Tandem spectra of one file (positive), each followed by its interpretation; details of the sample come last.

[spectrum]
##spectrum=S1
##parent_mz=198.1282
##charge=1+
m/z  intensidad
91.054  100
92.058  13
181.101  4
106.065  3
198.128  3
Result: Ion formula C14H16N+; adduct and structure open. Confidence 1.00. Retention time: 4.1 min. Energy setting: 30.
Peaks:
- 91.054: C7H7+ loss of C7H9N
- 181.101: C14H13+ loss of NH3
- 198.128: precursor

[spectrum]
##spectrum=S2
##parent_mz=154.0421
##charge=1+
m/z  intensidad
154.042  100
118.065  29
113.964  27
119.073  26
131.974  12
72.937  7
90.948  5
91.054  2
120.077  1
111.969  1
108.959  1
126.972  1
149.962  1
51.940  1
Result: Ion formula C8H9ClN+; adduct and structure open. May be an in-source fragment. Confidence 0.98. Retention time: 2.1 min. Energy setting: 30.
Peaks:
- 91.054: C7H7+ loss of CH2ClN
- 118.065: C8H8N+ loss of HCl
- 119.073: C8H9N+•
- 154.042: precursor

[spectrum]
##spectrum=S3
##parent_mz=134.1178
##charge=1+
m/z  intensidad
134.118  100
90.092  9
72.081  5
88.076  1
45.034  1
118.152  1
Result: Ion formula C6H16NO2+; adduct and structure open. Class: Organonitrogen compounds. Confidence 1.00. Retention time: 0.8 min. Energy setting: 30.
Peaks:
- 45.034: C2H5O+ loss of C4H11NO
- 72.081: C4H10N+ loss of C2H6O2
- 88.076: C4H10NO+ loss of C2H6O
- 90.092: C4H12NO+ loss of C2H4O
- 134.118: precursor
Possible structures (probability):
- 46% bis(2-hydroxyethyl)-dimethylazanium, C[N+](C)(CCO)CCO as [M]+
- 3% Ethyl diethanolamine, CCN(CCO)CCO as [M+H]+
- 51% not listed

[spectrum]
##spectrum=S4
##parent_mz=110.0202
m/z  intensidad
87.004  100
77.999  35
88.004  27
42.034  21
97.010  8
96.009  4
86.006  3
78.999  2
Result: Unassigned. Retention time: 0.9 min. Energy setting: 30.

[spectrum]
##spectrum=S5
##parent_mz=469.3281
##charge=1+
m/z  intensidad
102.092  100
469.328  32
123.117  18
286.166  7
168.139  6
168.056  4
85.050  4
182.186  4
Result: Ion formula probably C25H45N2O6+. Confidence 0.52. Retention time: 4.2 min. Energy setting: 30.
Peaks:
- 102.092: C5H12NO+
- 123.117: C9H15+
- 168.139: C10H18NO+
- 286.166: C14H24NO5+ loss of C11H21NO
- 469.328: precursor

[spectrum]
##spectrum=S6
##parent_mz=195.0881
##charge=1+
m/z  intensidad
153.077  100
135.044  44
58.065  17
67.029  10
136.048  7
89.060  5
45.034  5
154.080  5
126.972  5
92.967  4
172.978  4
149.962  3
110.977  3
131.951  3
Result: Ion formula C8H11N4O2+; adduct and structure open. Confidence 0.93. Retention time: 4.1 min. Energy setting: 30.
Peaks:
- 45.034: C2H5O+ loss of C6H6N4O
- 58.065: C3H8N+ loss of C5H3N3O2
- 67.029: C3H3N2+ loss of C5H8N2O2
- 153.077: C6H9N4O+ loss of C2H2O

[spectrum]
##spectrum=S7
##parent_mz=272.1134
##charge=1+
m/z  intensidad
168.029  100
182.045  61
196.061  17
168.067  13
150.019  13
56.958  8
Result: C12H18NO6+; most likely C12H17NO6 as [M+H]+. No structure assigned. Confidence 0.90. Retention time: 4.4 min. Energy setting: 30.
Peaks:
- 168.029: C7H6NO4+ loss of C5H12O2
- 182.045: C8H8NO4+ loss of C4H10O2
- 196.061: C9H10NO4+ loss of C3H8O2

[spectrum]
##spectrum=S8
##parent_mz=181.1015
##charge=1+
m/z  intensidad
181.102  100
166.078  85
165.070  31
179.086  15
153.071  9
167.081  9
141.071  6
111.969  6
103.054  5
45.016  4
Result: Ion formula C14H13+; adduct and structure open. Confidence 1.00. Retention time: 4.1 min. Energy setting: 30.
Peaks:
- 103.054: C8H7+ loss of C6H6
- 141.071: C11H9+ loss of C3H4
- 153.071: C12H9+ loss of C2H4
- 165.070: C13H9+ loss of CH4
- 166.078: C13H10+•
- 181.102: precursor

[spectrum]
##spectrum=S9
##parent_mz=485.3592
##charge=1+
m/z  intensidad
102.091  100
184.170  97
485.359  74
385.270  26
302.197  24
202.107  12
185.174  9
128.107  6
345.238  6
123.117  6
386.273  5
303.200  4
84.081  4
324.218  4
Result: C26H49N2O6+; most likely C26H48N2O6 as [M+H]+. No structure assigned. Class: Piperidines. Confidence 0.98. Retention time: 1.1 min. Energy setting: 30.
Peaks:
- 102.091: C5H12NO+
- 123.117: C9H15+
- 128.107: C7H14NO+
- 184.170: C11H22NO+
- 202.107: C9H16NO4+
- 302.197: C15H28NO5+ loss of C11H21NO
- 345.238: C17H33N2O5+ loss of C9H16O
- 385.270: C20H37N2O5+ loss of C6H12O
- 485.359: precursor
Possible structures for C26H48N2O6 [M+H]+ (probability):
- 49% CC1(C)CC(OC(=O)CCC(=O)OC2CC(C)(C)N(CCO)C(C)(C)C2)CC(C)(C)N1CCO
- 5% CCON1C(C)(C)CC(OC(=O)CCC(=O)OC2CC(C)(C)N(OCC)C(C)(C)C2)CC1(C)C
- 46% not listed

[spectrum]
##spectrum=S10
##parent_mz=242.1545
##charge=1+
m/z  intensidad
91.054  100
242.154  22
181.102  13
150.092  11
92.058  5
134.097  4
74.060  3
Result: Ion formula C16H20NO+; adduct and structure open. Class: Benzene and substituted derivatives. Confidence 1.00. Retention time: 4.1 min. Energy setting: 30.
Peaks:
- 91.054: C7H7+ loss of C9H13NO
- 134.097: C9H12N+ loss of C7H8O
- 150.092: C9H12NO+ loss of C7H8
- 181.102: C14H13+ loss of C2H7NO
- 242.154: precursor

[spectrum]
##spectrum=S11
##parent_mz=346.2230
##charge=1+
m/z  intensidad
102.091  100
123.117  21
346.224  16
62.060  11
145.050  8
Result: C17H32NO6+; most likely C17H31NO6 as [M+H]+. No structure assigned. Confidence 0.99. Retention time: 1.5 min. Energy setting: 30.
Peaks:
- 62.060: C2H8NO+
- 102.091: C5H12NO+
- 123.117: C9H15+
- 145.050: C6H9O4+
- 346.224: precursor
Possible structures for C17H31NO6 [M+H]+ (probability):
- 16% CC1(C)CC(OC(=O)CCC(=O)OCCO)CC(C)(C)N1CCO (in silico)
- 5% CC1(C)CC(OCCOC(=O)CCC(=O)O)CC(C)(C)N1CCO (in silico)
- 79% not listed

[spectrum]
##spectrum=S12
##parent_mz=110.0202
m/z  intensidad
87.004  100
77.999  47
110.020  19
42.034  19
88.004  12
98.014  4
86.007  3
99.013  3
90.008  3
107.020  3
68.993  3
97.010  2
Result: No annotation. Retention time: 3.6 min. Energy setting: 30.

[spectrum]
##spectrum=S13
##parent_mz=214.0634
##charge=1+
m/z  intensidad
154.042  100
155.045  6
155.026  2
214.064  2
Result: C10H13ClNO2+; most likely C10H12ClNO2 as [M+H]+. No structure assigned. Confidence 1.00. Retention time: 3.8 min. Energy setting: 30.
Peaks:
- 154.042: C8H9ClN+ loss of C2H4O2
- 214.064: precursor

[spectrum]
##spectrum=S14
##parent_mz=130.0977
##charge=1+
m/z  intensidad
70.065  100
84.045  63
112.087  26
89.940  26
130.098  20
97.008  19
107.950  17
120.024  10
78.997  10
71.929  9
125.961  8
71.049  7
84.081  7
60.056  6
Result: Ion formula C5H12N3O+; adduct and structure open. Confidence 0.98. Retention time: 0.8 min. Energy setting: 30.
Peaks:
- 70.065: C4H8N+ loss of CH4N2O
- 71.049: C4H7O+ loss of CH5N3
- 84.045: C4H6NO+ loss of CH6N2
- 112.087: C5H10N3+ loss of H2O
- 130.098: precursor
Possible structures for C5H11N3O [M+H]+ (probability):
- 24% 4-guanidinobutanal, N=C(N)NCCCC=O
- 4% 2-hydroxypyrrolidine-1-carboximidamide, N=C(N)N1CCCC1O
- 72% not listed

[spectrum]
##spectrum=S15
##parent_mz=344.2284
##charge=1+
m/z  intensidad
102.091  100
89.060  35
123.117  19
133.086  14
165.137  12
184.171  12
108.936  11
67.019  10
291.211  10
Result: Ion formula C14H34NO8+; adduct and structure open. Class: Organooxygen compounds. Confidence 0.98. Retention time: 3.4 min. Energy setting: 30.
Peaks:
- 89.060: C4H9O2+
- 123.117: C9H15+
- 133.086: C6H13O3+
- 184.171: C11H22NO+ loss of C3H12O7

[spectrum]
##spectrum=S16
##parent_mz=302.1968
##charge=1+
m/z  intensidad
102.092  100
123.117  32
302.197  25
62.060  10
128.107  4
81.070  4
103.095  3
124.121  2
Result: Ion formula C15H28NO5+; adduct and structure open. Confidence 1.00. Retention time: 1.4 min. Energy setting: 30.
Peaks:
- 62.060: C2H8NO+
- 81.070: C6H9+
- 102.092: C5H12NO+
- 123.117: C9H15+ loss of C6H13NO5
- 128.107: C7H14NO+ loss of C8H14O4
- 302.197: precursor

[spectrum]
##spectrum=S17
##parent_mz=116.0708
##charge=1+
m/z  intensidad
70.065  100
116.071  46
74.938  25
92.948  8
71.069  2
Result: [M+H]+ of C5H9NO2: Proline, O=C(O)C1CCCN1. Class: Carboxylic acids and derivatives. Confidence 0.95. Retention time: 0.8 min. Energy setting: 30.
Peaks:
- 70.065: C4H8N+ pyrrolinium (proline/pyrrolidine immonium)
- 116.071: precursor
Possible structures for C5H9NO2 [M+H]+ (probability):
- 95% Proline, O=C(O)C1CCCN1
- 5% not listed

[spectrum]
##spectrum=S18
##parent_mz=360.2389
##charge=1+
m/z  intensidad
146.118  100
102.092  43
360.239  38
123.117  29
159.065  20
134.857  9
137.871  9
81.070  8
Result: Ion formula C18H34NO6+; adduct and structure open. Confidence 0.99. Retention time: 3.7 min. Energy setting: 30.
Peaks:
- 81.070: C6H9+
- 102.092: C5H12NO+
- 123.117: C9H15+
- 146.118: C7H16NO2+
- 159.065: C7H11O4+
- 360.239: precursor

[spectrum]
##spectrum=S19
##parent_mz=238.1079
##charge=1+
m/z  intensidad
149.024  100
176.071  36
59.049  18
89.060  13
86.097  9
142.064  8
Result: Ion formula probably C12H16NO4+. Confidence 0.77. Retention time: 3.9 min. Energy setting: 30.
Peaks:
- 59.049: C3H7O+ loss of C9H9NO3
- 86.097: C5H12N+ loss of C7H4O4
- 89.060: C4H9O2+ loss of C8H7NO2
- 149.024: C8H5O3+ loss of C4H11NO
- 176.071: C10H10NO2+ loss of C2H6O2

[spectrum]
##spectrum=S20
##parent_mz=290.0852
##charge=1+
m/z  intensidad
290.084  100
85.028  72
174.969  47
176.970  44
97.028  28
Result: Ion formula C9H17NNaO8+; adduct and structure open. This ion alone may not settle the call. Confidence 0.95. Retention time: 0.8 min. Energy setting: 30.
Peaks:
- 85.028: C4H5O2+
- 97.028: C5H5O2+ loss of C4H12NNaO6
- 290.084: precursor

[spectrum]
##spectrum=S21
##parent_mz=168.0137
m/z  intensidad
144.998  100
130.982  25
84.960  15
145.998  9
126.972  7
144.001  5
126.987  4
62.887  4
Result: Not annotated. Retention time: 1.2 min. Energy setting: 30.

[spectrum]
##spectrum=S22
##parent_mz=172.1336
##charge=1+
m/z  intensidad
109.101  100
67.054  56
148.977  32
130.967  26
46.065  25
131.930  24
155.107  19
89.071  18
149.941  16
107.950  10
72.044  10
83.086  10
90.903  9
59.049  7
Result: Ion formula C9H18NO2+; adduct and structure open. Confidence 1.00. Retention time: 4.1 min. Energy setting: 30.
Peaks:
- 59.049: C3H7O+ loss of C6H11NO
- 67.054: C5H7+ loss of C4H11NO2
- 83.086: C6H11+ loss of C3H7NO2
- 109.101: C8H13+ loss of CH5NO2
- 155.107: C9H15O2+ loss of NH3

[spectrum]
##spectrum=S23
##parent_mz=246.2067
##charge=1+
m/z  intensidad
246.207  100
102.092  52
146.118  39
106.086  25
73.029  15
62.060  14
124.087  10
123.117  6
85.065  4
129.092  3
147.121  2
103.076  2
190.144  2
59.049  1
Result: C13H28NO3+; most likely C13H27NO3 as [M+H]+. No structure assigned. Confidence 0.96. Retention time: 0.9 min. Energy setting: 30.
Peaks:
- 62.060: C2H8NO+ loss of C11H20O2
- 73.029: C3H5O2+ loss of C10H23NO
- 85.065: C5H9O+ loss of C8H19NO2
- 102.092: C5H12NO+ loss of C8H16O2
- 103.076: C5H11O2+ loss of C8H17NO
- 106.086: C4H12NO2+ loss of C9H16O
- 123.117: C9H15+ loss of C4H13NO3
- 129.092: C7H13O2+ loss of C6H15NO
- 146.118: C7H16NO2+ loss of C6H12O
- 246.207: precursor
Possible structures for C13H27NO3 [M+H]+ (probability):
- 18% CC1(C)CC(O)CC(C)(C)N1CCOCCO (in silico)
- 5% CC1(C)CC(OCCO)CC(C)(C)N1CCO
- 3% CC(C)(O)CON1C(C)(C)CC(O)CC1(C)C
- 74% not listed

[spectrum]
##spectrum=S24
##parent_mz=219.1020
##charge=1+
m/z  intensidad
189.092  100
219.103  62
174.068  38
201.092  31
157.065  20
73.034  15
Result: Ion formula C13H15O3+; adduct and structure open. Confidence 1.00. Retention time: 4.0 min. Energy setting: 30.
Peaks:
- 157.065: C11H9O+ loss of C2H6O2
- 174.068: C11H10O2+•
- 189.092: C12H13O2+ loss of CH2O
- 201.092: C13H13O2+ loss of H2O
- 219.103: precursor

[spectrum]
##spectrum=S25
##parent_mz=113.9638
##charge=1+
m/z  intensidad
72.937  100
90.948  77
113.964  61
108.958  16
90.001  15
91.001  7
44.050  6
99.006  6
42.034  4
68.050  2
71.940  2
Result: No confident match or formula. Retention time: 0.8 min. Energy setting: 30.

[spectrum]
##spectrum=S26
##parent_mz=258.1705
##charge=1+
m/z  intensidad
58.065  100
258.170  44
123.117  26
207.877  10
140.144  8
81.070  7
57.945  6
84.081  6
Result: Ion formula C13H24NO4+; adduct and structure open. Confidence 1.00. Retention time: 1.4 min. Energy setting: 30.
Peaks:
- 58.065: C3H8N+
- 81.070: C6H9+ loss of C7H15NO4
- 84.081: C5H10N+ loss of C8H14O4
- 123.117: C9H15+ loss of C4H9NO4
- 140.144: C9H18N+ loss of C4H6O4
- 258.170: precursor

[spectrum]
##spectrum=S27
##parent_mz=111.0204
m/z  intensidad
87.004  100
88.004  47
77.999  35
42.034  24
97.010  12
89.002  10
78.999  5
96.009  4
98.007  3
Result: Unassigned. Retention time: 1.3 min. Energy setting: 30.

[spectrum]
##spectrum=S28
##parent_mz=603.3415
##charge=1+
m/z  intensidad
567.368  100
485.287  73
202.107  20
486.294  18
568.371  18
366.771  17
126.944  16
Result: No annotation. Retention time: 3.8 min. Energy setting: 30.

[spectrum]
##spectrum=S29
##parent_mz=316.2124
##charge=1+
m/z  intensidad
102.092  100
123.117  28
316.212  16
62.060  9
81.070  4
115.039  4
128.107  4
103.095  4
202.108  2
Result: C16H30NO5+; most likely C16H29NO5 as [M+H]+. No structure assigned. Class: Fatty Acyls. Confidence 0.91. Retention time: 3.3 min. Energy setting: 30.
Peaks:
- 62.060: C2H8NO+
- 81.070: C6H9+
- 102.092: C5H12NO+
- 115.039: C5H7O3+
- 123.117: C9H15+ loss of C7H15NO5
- 316.212: precursor
Possible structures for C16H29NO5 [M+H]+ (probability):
- 11% COC(=O)CCC(=O)OCCN1C(C)(C)CC(O)CC1(C)C
- 3% CC1(C)CC(OC(=O)CCCC(=O)O)CC(C)(C)N1CCO (in silico)
- 3% COC(=O)CCC(=O)OC1CC(C)(C)N(CCO)C(C)(C)C1 (in silico)
- 83% not listed

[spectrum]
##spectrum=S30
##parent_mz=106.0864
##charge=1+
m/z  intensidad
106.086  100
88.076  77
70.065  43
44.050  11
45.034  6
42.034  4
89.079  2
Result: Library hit: Diethanolamine; C4H11NO2; [M+H]+; OCCNCCO. Belongs to Organic nitrogen compounds > Organonitrogen compounds. Retention time: 0.7 min. Energy setting: 30.
Peaks:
- 42.034: C2H4N+ loss of C2H8O2
- 44.050: C2H6N+ loss of C2H6O2
- 45.034: C2H5O+ loss of C2H7NO
- 70.065: C4H8N+ loss of 2 H2O
- 88.076: C4H10NO+ loss of H2O
- 106.086: precursor

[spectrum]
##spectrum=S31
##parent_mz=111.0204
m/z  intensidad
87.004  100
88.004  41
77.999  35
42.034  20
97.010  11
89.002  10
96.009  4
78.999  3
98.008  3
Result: Unassigned. Retention time: 1.7 min. Energy setting: 30.

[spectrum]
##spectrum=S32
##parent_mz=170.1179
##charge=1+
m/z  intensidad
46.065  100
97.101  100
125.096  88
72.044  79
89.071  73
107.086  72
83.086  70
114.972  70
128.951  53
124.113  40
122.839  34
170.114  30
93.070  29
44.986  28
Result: Ion formula C9H16NO2+; adduct and structure open. Confidence 1.00. Retention time: 3.9 min. Energy setting: 30.
Peaks:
- 46.065: C2H8N+ loss of C7H8O2
- 72.044: C3H6NO+ loss of C6H10O
- 83.086: C6H11+ loss of C3H5NO2
- 93.070: C7H9+ loss of C2H7NO2
- 97.101: C7H13+ loss of C2H3NO2
- 107.086: C8H11+ loss of CH5NO2
- 124.113: C8H14N+ loss of CH2O2
- 125.096: C8H13O+ loss of CH3NO

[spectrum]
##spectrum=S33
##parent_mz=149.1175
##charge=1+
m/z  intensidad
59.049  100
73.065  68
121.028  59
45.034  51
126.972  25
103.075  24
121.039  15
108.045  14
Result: C7H17O3+; most likely C7H16O3 as [M+H]+. No structure assigned. Class: Organooxygen compounds. Confidence 0.99. Retention time: 3.9 min. Energy setting: 30.
Peaks:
- 45.034: C2H5O+ loss of C5H12O2
- 59.049: C3H7O+ loss of C4H10O2
- 73.065: C4H9O+ loss of C3H8O2
- 103.075: C5H11O2+ loss of C2H6O
Possible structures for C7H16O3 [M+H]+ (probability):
- 46% 1-ethoxy-2-(2-methoxyethoxy)ethane, CCOCCOCCOC
- 54% not listed

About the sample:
Sample origin: Chryseobacterium timonianum
Mass spectrometer: Thermo Orbitrap Exploris 120
Study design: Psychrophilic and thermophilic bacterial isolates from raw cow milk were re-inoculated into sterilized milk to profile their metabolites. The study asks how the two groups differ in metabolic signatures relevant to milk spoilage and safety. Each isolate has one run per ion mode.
Material: sterilized milk culture
Strain: isolate G5
Method: positive ion mode
Treatment: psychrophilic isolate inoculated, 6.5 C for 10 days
Group: psychrophile
Title: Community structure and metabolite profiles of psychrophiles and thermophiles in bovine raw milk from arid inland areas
